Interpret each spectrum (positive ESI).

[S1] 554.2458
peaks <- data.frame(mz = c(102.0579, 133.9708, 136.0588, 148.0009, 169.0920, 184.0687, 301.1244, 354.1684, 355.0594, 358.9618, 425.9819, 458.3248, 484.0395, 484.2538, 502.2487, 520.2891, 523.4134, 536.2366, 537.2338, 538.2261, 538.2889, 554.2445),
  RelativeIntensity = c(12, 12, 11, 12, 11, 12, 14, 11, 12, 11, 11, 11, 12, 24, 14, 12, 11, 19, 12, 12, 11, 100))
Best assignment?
C26H33FN9O2S+ fits the precursor and fragments; [M+H]+ of C26H32FN9O2S. Structure not assigned. Observed at 4.8 min.
Annotated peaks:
  133.9708 = C3HFNO2S+
  136.0588 = C5H11FNS+
  169.0920 = C4H14FN4S+
  355.0594 = C13H9N9O2S+•
  536.2366 = C26H31FN9OS+ (H2O lost)
  538.2261 = C26H31FN8O2S+•
  554.2445 = C26H33FN9O2S+ (precursor)

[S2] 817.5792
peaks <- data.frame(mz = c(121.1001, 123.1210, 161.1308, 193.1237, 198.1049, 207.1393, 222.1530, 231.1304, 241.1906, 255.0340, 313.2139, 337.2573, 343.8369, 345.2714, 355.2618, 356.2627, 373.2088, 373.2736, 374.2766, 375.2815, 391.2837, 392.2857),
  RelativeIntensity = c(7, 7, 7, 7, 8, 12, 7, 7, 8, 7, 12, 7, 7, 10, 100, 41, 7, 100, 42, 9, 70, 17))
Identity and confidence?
Ion formula C48H81O10+; adduct and structure open. Observed at 5.3 min.
Annotated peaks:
  255.0340 = C7H11O10+
  337.2573 = C17H37O6+
  355.2618 = C24H35O2+
  373.2088 = C15H33O10+
  373.2736 = C24H37O3+
  391.2837 = C24H39O4+

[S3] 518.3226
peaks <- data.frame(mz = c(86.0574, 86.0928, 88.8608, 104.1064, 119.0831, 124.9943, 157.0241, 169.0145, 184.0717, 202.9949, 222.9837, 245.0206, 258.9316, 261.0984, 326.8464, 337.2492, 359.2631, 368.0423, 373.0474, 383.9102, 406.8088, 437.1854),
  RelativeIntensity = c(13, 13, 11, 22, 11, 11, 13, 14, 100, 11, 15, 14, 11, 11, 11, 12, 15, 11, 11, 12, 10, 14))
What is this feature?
Fragments are those of a lysophosphatidylcholine. Mass fits LPC 18:3, C26H48NO7P, as [M+H]+. Observed at 6.2 min.
Annotated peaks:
  104.1064 = C5H14NO+
  245.0206 = C9H10O6P+
  337.2492 = C17H38O4P+

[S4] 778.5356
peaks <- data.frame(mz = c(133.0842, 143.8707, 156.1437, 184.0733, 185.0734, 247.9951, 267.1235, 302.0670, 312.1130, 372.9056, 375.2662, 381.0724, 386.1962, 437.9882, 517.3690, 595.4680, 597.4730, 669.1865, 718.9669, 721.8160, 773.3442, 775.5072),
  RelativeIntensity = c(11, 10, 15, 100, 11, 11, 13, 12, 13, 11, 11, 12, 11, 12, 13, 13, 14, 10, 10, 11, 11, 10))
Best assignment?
PC 36:6, C44H76NO8P, [M+H]+; phosphatidylcholine by its class-specific fragments. Observed at 7.9 min.
Annotated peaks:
  184.0733 = C5H15NO4P+
  247.9951 = C7H7NO7P+
  267.1235 = C14H19O5+
  381.0724 = C17H18O8P+
  517.3690 = C31H52NO3P+•
  595.4680 = C32H68O7P+

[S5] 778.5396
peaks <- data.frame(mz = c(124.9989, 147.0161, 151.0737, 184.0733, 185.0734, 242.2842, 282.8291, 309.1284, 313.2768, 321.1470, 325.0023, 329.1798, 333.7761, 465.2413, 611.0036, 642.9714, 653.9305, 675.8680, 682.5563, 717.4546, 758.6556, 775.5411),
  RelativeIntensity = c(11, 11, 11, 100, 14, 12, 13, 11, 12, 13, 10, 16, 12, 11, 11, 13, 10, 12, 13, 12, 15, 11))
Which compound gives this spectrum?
phosphatidylcholine; PC 36:6; C44H76NO8P; [M+H]+. Observed at 8.2 min.
Annotated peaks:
  124.9989 = C2H6O4P+
  184.0733 = C5H15NO4P+
  242.2842 = C16H36N+
  309.1284 = C23H17O+
  313.2768 = C22H35N+•
  465.2413 = C25H38O6P+

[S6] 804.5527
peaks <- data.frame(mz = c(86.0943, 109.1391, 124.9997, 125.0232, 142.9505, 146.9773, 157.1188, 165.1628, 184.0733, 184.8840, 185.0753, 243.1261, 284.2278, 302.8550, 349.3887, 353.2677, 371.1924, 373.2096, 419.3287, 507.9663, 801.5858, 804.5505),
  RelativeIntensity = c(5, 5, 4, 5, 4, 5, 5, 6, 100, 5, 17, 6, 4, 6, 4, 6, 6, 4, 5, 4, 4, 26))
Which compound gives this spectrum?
Lipid PC 38:7 (C46H78NO8P, [M+H]+); chains and positions are not fixed. Observed at 8.5 min.
Annotated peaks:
  124.9997 = C2H6O4P+
  125.0232 = C6H5O3+
  165.1628 = C12H21+
  184.0733 = C5H15NO4P+
  353.2677 = C21H37O4+
  804.5505 = C46H79NO8P+ (precursor)

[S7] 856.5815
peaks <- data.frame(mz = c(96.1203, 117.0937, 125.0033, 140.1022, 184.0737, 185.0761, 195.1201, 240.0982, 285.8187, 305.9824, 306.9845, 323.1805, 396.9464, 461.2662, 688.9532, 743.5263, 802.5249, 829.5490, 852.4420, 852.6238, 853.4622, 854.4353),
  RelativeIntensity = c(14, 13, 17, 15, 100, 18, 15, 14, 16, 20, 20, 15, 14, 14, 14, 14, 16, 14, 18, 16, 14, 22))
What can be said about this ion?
Level 3: PC 42:9 | C50H82NO8P | [M+H]+. Observed at 9.5 min.
Annotated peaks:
  184.0737 = C5H15NO4P+
  240.0982 = C8H19NO5P+
  323.1805 = C25H23+
  802.5249 = C50H75O6P+•

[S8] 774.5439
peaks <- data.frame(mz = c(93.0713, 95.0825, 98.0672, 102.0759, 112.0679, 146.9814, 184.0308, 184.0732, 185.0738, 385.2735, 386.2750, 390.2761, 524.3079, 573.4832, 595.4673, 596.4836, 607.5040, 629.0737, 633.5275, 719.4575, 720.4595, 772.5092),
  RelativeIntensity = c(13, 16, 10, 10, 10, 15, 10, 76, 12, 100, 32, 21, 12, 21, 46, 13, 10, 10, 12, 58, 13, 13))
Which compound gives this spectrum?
Ion formula C45H77NO7P+; adduct and structure open. Likely class: Glycerophospholipids. Observed at 9.8 min.
Annotated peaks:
  184.0732 = C5H15NO4P+
  390.2761 = C20H41NO4P+
  633.5275 = C43H69O3+

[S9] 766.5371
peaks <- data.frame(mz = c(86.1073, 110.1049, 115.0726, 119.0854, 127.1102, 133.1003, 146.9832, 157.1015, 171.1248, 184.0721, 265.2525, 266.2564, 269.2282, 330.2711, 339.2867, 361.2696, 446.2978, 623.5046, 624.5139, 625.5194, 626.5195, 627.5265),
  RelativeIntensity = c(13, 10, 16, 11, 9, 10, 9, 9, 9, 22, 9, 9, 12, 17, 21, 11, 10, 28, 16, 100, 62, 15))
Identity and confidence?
Ion formula C43H77NO8P+; adduct and structure open. Observed at 10.4 min.
Annotated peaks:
  119.0854 = C9H11+
  133.1003 = C10H13+
  146.9832 = C4H4O4P+
  157.1015 = C12H13+
  184.0721 = C9H12O4+•
  265.2525 = C18H33O+
  624.5139 = C37H71NO4P+
  625.5194 = C41H69O4+

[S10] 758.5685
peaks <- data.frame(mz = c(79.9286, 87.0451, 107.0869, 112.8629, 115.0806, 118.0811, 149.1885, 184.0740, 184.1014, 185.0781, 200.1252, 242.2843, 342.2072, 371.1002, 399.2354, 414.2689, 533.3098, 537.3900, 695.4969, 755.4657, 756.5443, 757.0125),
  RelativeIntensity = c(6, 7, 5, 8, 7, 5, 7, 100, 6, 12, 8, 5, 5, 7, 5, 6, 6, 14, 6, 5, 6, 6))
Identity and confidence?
Likely formula C42H80NO8P ([M+H]+, ion C42H81NO8P+). Likely class: Glycerophospholipids. Observed at 13.1 min.
Annotated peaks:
  184.0740 = C5H15NO4P+
  242.2843 = C16H36N+
  342.2072 = C21H28NO3+
  537.3900 = C28H58O7P+
  695.4969 = C40H72O7P+ (C2H9NO lost)

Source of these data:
Species: Mus musculus
Instrument: maXis
Preparation in this study: Tissue and swab extracts in ethanol-water (9:1) or methanol-water (1:1) with sulfa drug internal standards; reverse phase C18 LC-MS, ESI positive, maXis impact HD QTOF.
Health: healthy
Method: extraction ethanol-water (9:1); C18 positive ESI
Genotype: germ free
Extract: ethanol-water (9:1)
Sex: female
Title: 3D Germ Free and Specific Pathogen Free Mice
